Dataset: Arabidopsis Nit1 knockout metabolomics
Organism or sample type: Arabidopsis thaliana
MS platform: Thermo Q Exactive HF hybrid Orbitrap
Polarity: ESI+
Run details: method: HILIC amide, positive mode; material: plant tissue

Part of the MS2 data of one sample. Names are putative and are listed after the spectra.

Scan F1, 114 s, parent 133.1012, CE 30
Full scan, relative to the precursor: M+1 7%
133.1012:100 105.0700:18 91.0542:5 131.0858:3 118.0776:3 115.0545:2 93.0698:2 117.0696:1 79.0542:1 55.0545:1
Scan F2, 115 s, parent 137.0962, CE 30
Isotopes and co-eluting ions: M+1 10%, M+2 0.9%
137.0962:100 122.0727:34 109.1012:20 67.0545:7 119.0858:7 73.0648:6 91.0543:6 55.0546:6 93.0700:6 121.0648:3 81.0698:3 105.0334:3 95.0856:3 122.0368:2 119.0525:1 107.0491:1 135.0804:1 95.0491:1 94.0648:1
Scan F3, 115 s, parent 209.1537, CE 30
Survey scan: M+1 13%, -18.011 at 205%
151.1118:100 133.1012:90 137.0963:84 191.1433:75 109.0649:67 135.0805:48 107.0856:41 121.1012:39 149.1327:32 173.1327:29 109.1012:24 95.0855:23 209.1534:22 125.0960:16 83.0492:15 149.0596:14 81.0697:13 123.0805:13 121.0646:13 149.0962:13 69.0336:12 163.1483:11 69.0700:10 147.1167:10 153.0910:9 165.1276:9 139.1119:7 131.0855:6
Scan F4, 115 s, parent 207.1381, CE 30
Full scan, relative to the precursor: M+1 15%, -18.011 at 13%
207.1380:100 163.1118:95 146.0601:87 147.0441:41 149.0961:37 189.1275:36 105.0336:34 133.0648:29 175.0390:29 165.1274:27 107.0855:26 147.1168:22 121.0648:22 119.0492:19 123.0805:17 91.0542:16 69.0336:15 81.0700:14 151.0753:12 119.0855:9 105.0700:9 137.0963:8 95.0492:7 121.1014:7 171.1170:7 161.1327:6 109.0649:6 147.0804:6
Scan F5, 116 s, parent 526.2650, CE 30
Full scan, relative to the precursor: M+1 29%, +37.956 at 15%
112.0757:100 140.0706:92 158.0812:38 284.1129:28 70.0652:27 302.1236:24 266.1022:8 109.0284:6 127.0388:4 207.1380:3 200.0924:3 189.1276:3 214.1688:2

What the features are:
F1 (133.1012): The ion is C10H13+.
Peak assignments: 79.0542: C6H7+ (C4H6 lost); 91.0542: C7H7+ (C3H6 lost); 93.0698: C7H9+ (C3H4 lost); 105.0700: C8H9+ (C2H4 lost); 117.0696: C9H9+ (CH4 lost); 118.0776: C9H10+•; 133.1012: precursor
F2 (137.0962): The ion is C9H13O+.
Peak assignments: 55.0546: C4H7+ (C5H6O lost); 67.0545: C5H7+ (C4H6O lost); 73.0648: C4H9O+ (C5H4 lost); 81.0698: C6H9+ (C3H4O lost); 91.0543: C7H7+ (C2H6O lost); 93.0700: C7H9+ (C2H4O lost); 95.0856: C7H11+ (C2H2O lost); 109.1012: C8H13+ (CO lost); 119.0858: C9H11+ (H2O lost); 121.0648: C8H9O+ (CH4 lost); 122.0727: C8H10O+•; 137.0962: precursor
F3 (209.1537): The ion is C13H21O2+.
Peak assignments: 69.0336: C4H5O+ (C9H16O lost); 69.0700: C5H9+ (C8H12O2 lost); 81.0697: C6H9+ (C7H12O2 lost); 83.0492: C5H7O+ (C8H14O lost); 95.0855: C7H11+ (C6H10O2 lost); 107.0856: C8H11+ (C5H10O2 lost); 109.0649: C7H9O+ (C6H12O lost); 109.1012: C8H13+ (C5H8O2 lost); 121.0646: C8H9O+ (C5H12O lost); 121.1012: C9H13+ (C4H8O2 lost); 123.0805: C8H11O+ (C5H10O lost); 125.0960: C8H13O+ (C5H8O lost); 131.0855: C10H11+ (C3H10O2 lost); 133.1012: C10H13+ (C3H8O2 lost); 135.0805: C9H11O+ (C4H10O lost); 137.0963: C9H13O+ (C4H8O lost); 139.1119: C9H15O+ (C4H6O lost); 147.1167: C11H15+ (C2H6O2 lost); 149.0962: C10H13O+ (C3H8O lost); 149.1327: C11H17+ (C2H4O2 lost); 151.1118: C10H15O+ (C3H6O lost); 153.0910: C9H13O2+ (C4H8 lost); 163.1483: C12H19+ (CH2O2 lost); 165.1276: C11H17O+ (C2H4O lost); 173.1327: C13H17+ (2 H2O lost); 191.1433: C13H19O+ (H2O lost); 209.1534: precursor
F4 (207.1381): The ion is C13H19O2+. Estimated probability 0.99.
Peak assignments: 69.0336: C4H5O+ (C9H14O lost); 81.0700: C6H9+ (C7H10O2 lost); 91.0542: C7H7+ (C6H12O2 lost); 95.0492: C6H7O+ (C7H12O lost); 105.0336: C7H5O+ (C6H14O lost); 105.0700: C8H9+ (C5H10O2 lost); 107.0855: C8H11+ (C5H8O2 lost); 109.0649: C7H9O+ (C6H10O lost); 119.0492: C8H7O+ (C5H12O lost); 119.0855: C9H11+ (C4H8O2 lost); 121.0648: C8H9O+ (C5H10O lost); 121.1014: C9H13+ (C4H6O2 lost); 123.0805: C8H11O+ (C5H8O lost); 133.0648: C9H9O+ (C4H10O lost); 137.0963: C9H13O+ (C4H6O lost); 147.0804: C10H11O+ (C3H8O lost); 147.1168: C11H15+ (C2H4O2 lost); 149.0961: C10H13O+ (C3H6O lost); 151.0753: C9H11O2+ (C4H8 lost); 161.1327: C12H17+ (CH2O2 lost); 163.1118: C11H15O+ (C2H4O lost); 165.1274: C11H17O+ (C2H2O lost); 171.1170: C13H15+ (2 H2O lost); 189.1275: C13H17O+ (H2O lost); 207.1380: precursor
F5 (526.2650): The ion is C26H40NO10+. Estimated probability 0.94.
Peak assignments: 70.0652: C4H8N+; 109.0284: C6H5O2+; 112.0757: C6H10NO+; 127.0388: C6H7O3+; 140.0706: C7H10NO2+; 158.0812: C7H12NO3+; 266.1022: C13H16NO5+; 284.1129: C13H18NO6+; 302.1236: C13H20NO7+
